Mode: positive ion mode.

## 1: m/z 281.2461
79.050 25
95.085 41 C7H11+
97.101 28 C7H13+
123.117 41 C9H15+
135.115 28 C10H15+
141.128 100 C9H17O+
151.111 26 C10H15O+
253.252 57 C17H33O+ (loss of CO)
254.256 27
263.235 31 C18H31O+ (loss of H2O)
Best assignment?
The ion is C18H33O2+. RT 6.7 min.

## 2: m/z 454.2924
198.051 2
216.061 6 C5H15NO6P+
282.278 9 C18H36NO+
313.273 100 C19H37O3+
314.276 19
393.240 8 C19H38O6P+ (loss of C2H7NO)
394.242 2
436.282 21 C21H43NO6P+ (loss of H2O)
437.284 6
454.292 54 precursor
Identity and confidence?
Fragments are those of a lysophosphatidylethanolamine. Mass fits LPE 16:0, C21H44NO7P, as [M+H]+. RT 5.8 min.

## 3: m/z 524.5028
252.269 12
264.267 100 C18H34N+
265.268 17
282.279 17 C18H36NO+
283.282 12
488.484 6
506.496 81
507.497 22
508.502 6
522.593 7
What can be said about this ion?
Cer 18:1;O2/15:0, C33H65NO3, [M+H]+; ceramide by its class-specific fragments. Double-bond positions are not determined. RT 9.5 min.

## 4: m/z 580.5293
81.068 8 C6H9+
252.268 19 C17H34N+
263.234 9 C18H31O+
264.268 100 C18H34N+
265.271 34
282.278 9 C18H36NO+
561.495 12
562.519 94 C36H68NO3+ (loss of H2O)
563.512 41
564.536 54
What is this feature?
C36H70NO4+; most likely C36H69NO4 as [M+H]+. No structure assigned. RT 8.9 min.

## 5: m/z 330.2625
76.039 89 C2H6NO2+
93.070 9 C7H9+
97.100 11 C7H13+
111.118 8
135.117 14
219.204 8
237.220 38 C16H29O+ (loss of C2H7NO3)
312.253 100 C18H34NO3+ (loss of H2O)
313.255 27
330.263 37 precursor
Which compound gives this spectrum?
Level 3: C18H35NO4 | [M+H]+ | 3-hydroxyhexadecanoyl glycine or isomer | CCCCCCCCCCCCCC(O)CC(=O)NCC(=O)O Branching and double-bond position are not determined by this spectrum. RT 6.1 min.

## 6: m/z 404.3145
120.080 69 C8H10N+
121.064 8
121.083 6
166.054 4
166.085 100 C9H12NO2+
167.088 4
283.261 4 C18H35O2+
358.315 5
402.339 12
404.315 20 precursor
Annotation?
Neutral formula C25H41NO3 ([M+H]+); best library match Phe-C16:0, SMILES CCCCCCCCCCCCCCCC(=O)NC(Cc1ccccc1)C(=O)O. Ambiguous: FA 16:0 amide of phenylalanine fits too. RT 7.5 min.

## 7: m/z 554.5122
252.269 32 C17H34N+
264.267 100 C18H34N+
265.273 32
282.277 42 C18H36NO+
284.296 15
518.497 19
536.503 85 C34H66NO3+ (loss of H2O)
537.512 57
538.517 45
554.511 52 precursor
Identity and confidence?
C34H68NO4+; most likely C34H67NO4 as [M+H]+. No structure assigned. RT 9.5 min.

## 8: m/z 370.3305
86.096 73 C5H12N+
97.099 4
109.099 4
125.130 5 C9H17+
132.101 100 C6H14NO2+
133.105 10
175.146 3
201.157 3
264.167 4
370.330 25 precursor
Which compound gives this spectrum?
C22H44NO3+; most likely C22H43NO3 as [M+H]+. No structure assigned. Class: Carboxylic acids and derivatives. RT 7.5 min.
Candidates for C22H43NO3 [M+H]+, with the chance of each: Leu-C16:0, CCCCCCCCCCCCCCCC(=O)NC(CC(C)C)C(=O)O (30%) | N-Palmitoyl isoleucine, CCCCCCCCCCCCCCCC(=O)NC(C(=O)O)C(C)CC (9%) | other (61%)

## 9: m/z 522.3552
104.106 19 C5H14NO+
125.000 3 C2H6O4P+
133.099 7 C10H13+
184.071 73 C5H15NO4P+
203.178 4 C15H23+
403.253 6
463.266 9
504.348 7
505.365 3
522.355 100 precursor
What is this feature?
Lipid: LPC 18:1 (C26H52NO7P, [M+H]+). RT 6.0 min.

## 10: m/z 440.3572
89.060 37 C4H9O2+
133.084 33 C6H13O3+
177.113 24
177.163 36 C13H21+
283.174 46 C12H27O7+
379.205 22
380.215 8
423.332 100 C22H47O7+ (loss of NH3)
424.335 21
440.358 47 precursor
What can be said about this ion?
The ion is C22H50NO7+. RT 5.9 min.

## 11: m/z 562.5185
124.088 12
262.252 49 C18H32N+
264.268 100 C18H34N+
265.272 28
282.279 65 C18H36NO+
310.311 28 C20H40NO+
544.509 95 C36H66NO2+ (loss of H2O)
545.511 51
559.380 37
560.386 17
What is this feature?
Cer 36:3;O2, C36H67NO3, [M+H]+; ceramide by its class-specific fragments. RT 9.5 min.

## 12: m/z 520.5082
252.267 10 C17H34N+
264.268 100 C18H34N+
265.275 14
282.277 23 C18H36NO+
502.490 8
503.499 4
517.317 8
517.358 4
518.335 4
520.507 69 precursor
What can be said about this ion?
The ion is C34H66NO2+. RT 9.9 min.

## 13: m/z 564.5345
252.267 12 C17H34N+
264.267 100 C18H34N+
265.268 16
282.277 28 C18H36NO+
528.514 13 C36H66NO+ (loss of 2 H2O)
546.523 69 C36H68NO2+ (loss of H2O)
547.526 24
561.331 15
561.506 12
562.331 12
Which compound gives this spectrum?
Cer 18:1;O2/18:1, C36H69NO3, [M+H]+; ceramide by its class-specific fragments. RT 9.9 min.

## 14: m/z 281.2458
83.084 56 C6H11+
97.099 85
111.114 48
135.115 40 C10H15+
163.148 38 C12H19+
179.142 41 C12H19O+
245.226 100 C18H29+ (loss of 2 H2O)
252.126 47
263.237 85 C18H31O+ (loss of H2O)
265.253 57
What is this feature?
The ion is C18H33O2+. RT 7.3 min.

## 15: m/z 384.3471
97.067 17
125.091 9
149.137 13
163.146 11 C12H19+
280.314 9
304.078 9
321.315 14 C22H41O+ (loss of CH5NO2)
338.340 100 C22H44NO+ (loss of CH2O2)
339.340 28
382.445 9
Best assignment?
The ion is C23H46NO3+. RT 7.7 min.

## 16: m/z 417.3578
133.081 4
311.293 100 C20H39O2+
312.301 18
313.294 3
379.346 3
397.343 14
415.220 2
415.271 3
415.314 3
415.353 9
Best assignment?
C24H49O5+; most likely C24H48O5 as [M+H]+. No structure assigned. RT 8.2 min.
Candidates for C24H48O5 [M+H]+, with the chance of each: 2-[2-(2-hydroxyethoxy)ethoxy]ethyl octadecanoate, CCCCCCCCCCCCCCCCCC(=O)OCCOCCOCCO (49%) | 2-[2-(2-hydroxyethoxy)ethoxy]ethyl 16-methylheptadecanoate, CC(C)CCCCCCCCCCCCCCC(=O)OCCOCCOCCO (20%) | other (31%)

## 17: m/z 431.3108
106.050 17 C3H8NO3+
145.059 38 C5H9N2O3+
163.070 14 C5H11N2O4+
280.261 14 C18H34NO+
298.275 10
326.268 100 C19H36NO3+
327.271 13
413.301 56 C22H41N2O5+ (loss of H2O)
414.306 9
431.313 11 precursor
Best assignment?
C22H43N2O6+; most likely C22H42N2O6 as [M+H]+. No structure assigned. RT 5.9 min.
Candidates for C22H42N2O6 [M+H]+, with the chance of each: N-3-hydroxy-13-methyl-hexadecanoyl glycyl-serine, CC(C)CCCCCCCCCCCC(O)CC(=O)NCC(=O)NC(CO)C(=O)O (46%) | CCCCCCCCCCCCCCC(O)CC(=O)NCC(=O)NC(CO)C(=O)O (in silico) (4%) | other (50%)

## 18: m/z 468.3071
109.101 4
142.023 5
216.060 5 C5H15NO6P+
296.294 6 C19H38NO+
327.290 100 C20H39O3+
328.292 27
347.216 4
407.242 9
450.298 14 C22H45NO6P+ (loss of H2O)
468.308 68 precursor
Best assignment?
LPE 17:0, C22H46NO7P, [M+H]+; lysophosphatidylethanolamine by its class-specific fragments. RT 6.1 min.

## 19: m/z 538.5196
87.044 18 C4H7O2+
142.028 15
250.248 10
252.270 13
254.248 12
264.266 100 C18H34N+
282.278 72 C18H36NO+
520.511 35
521.503 12
522.502 24
Identity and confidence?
Lipid: Cer 18:1;O2/16:0 (C34H67NO3, [M+H]+). Double-bond positions are not determined. RT 9.0 min.

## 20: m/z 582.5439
252.269 14 C17H34N+
264.268 100 C18H34N+
265.274 25
282.277 15 C18H36NO+
283.273 10
546.523 19 C36H68NO2+ (loss of 2 H2O)
561.489 17
562.489 9
564.535 66 C36H70NO3+ (loss of H2O)
565.534 23
Identity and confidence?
C36H72NO4+; most likely C36H71NO4 as [M+H]+. No structure assigned. RT 8.8 min.

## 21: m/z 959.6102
198.053 2
308.293 6 C20H38NO+
339.289 44
340.293 9
419.256 4
462.295 8
480.308 100
481.310 20
482.312 4
959.610 6 precursor
Which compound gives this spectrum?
The ion is C46H93N2O14P2+. RT 6.0 min.

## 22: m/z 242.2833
85.102 6 C6H13+
116.893 1
184.077 1
199.166 1
222.121 1
242.283 100 precursor
What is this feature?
The ion is C16H36N+. RT 7.0 min.

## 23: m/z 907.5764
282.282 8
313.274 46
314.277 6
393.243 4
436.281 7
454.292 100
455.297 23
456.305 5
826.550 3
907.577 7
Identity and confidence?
The ion is C42H89N2O14P2+. RT 5.8 min.

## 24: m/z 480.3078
155.008 3
216.061 5 C5H15NO6P+
308.294 10 C20H38NO+
339.288 100 C21H39O3+
340.292 24
341.294 3
419.257 8
462.299 25
463.298 7
480.308 84 precursor
Which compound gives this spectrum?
Level 3: LPE 18:1 | C23H46NO7P | [M+H]+. RT 6.0 min.

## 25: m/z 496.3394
104.106 23 C5H14NO+
125.000 14 C2H6O4P+
133.084 18
155.011 11
166.057 10
184.073 67
185.075 8
229.043 7
417.240 14
496.338 100 precursor
What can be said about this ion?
Level 3: LPC 16:0 | C24H50NO7P | [M+H]+. Branching and the place of the chain on the backbone are not determined. RT 5.9 min.

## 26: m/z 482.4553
85.030 11
87.042 11
98.983 9
236.237 13 C16H30N+
252.265 10 C17H34N+
264.267 100 C18H34N+
265.270 18
282.279 15 C18H36NO+
464.446 65 C30H58NO2+ (loss of H2O)
465.448 22
Identity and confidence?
Cer 18:1;O2/12:0, C30H59NO3, [M+H]+; ceramide by its class-specific fragments. RT 8.8 min.

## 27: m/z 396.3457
86.096 61 C5H12N+
95.084 4 C7H11+
121.099 5 C9H13+
132.101 100 C6H14NO2+
133.103 5
135.117 4 C10H15+
265.253 4
350.340 11 C23H44NO+ (loss of CH2O2)
378.341 6
396.345 46 precursor
Identity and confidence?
Lipid FA 18:1 amide of leucine (C24H45NO3, [M+H]+), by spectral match. The chain is known only by its carbons and double bonds. RT 7.7 min.

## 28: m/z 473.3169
249.066 38
305.131 45
306.138 9
361.191 100 C21H30O3P+
362.196 26
417.257 46
418.255 11
470.432 6
471.332 10
473.318 89 precursor
What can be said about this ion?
C29H46O3P+; most likely C29H45O3P as [M+H]+. No structure assigned. RT 8.4 min.
Candidates for C29H45O3P [M+H]+, with the chance of each: CC(C)(C)c1ccc(OP(C)(=O)Oc2ccc(C(C)(C)C)cc2C(C)(C)C)c(C(C)(C)C)c1 (25%) | bis(2,4-ditert-butylphenyl) methyl phosphite, COP(Oc1ccc(C(C)(C)C)cc1C(C)(C)C)Oc1ccc(C(C)(C)C)cc1C(C)(C)C (14%) | Cc1cc(C(C)(C)C)c(OP(O)Oc2ccc(C(C)(C)C)cc2C(C)(C)C)c(C(C)(C)C)c1 (11%) | other (50%)

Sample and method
Organism or sample type: Homo sapiens
Acquired on: maXis
Study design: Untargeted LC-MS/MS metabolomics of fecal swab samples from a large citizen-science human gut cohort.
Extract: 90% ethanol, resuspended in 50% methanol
Clinical group: unhealthy (not otherwise specified)
Material: feces
Title: AmericanGut3K dataset
MassIVE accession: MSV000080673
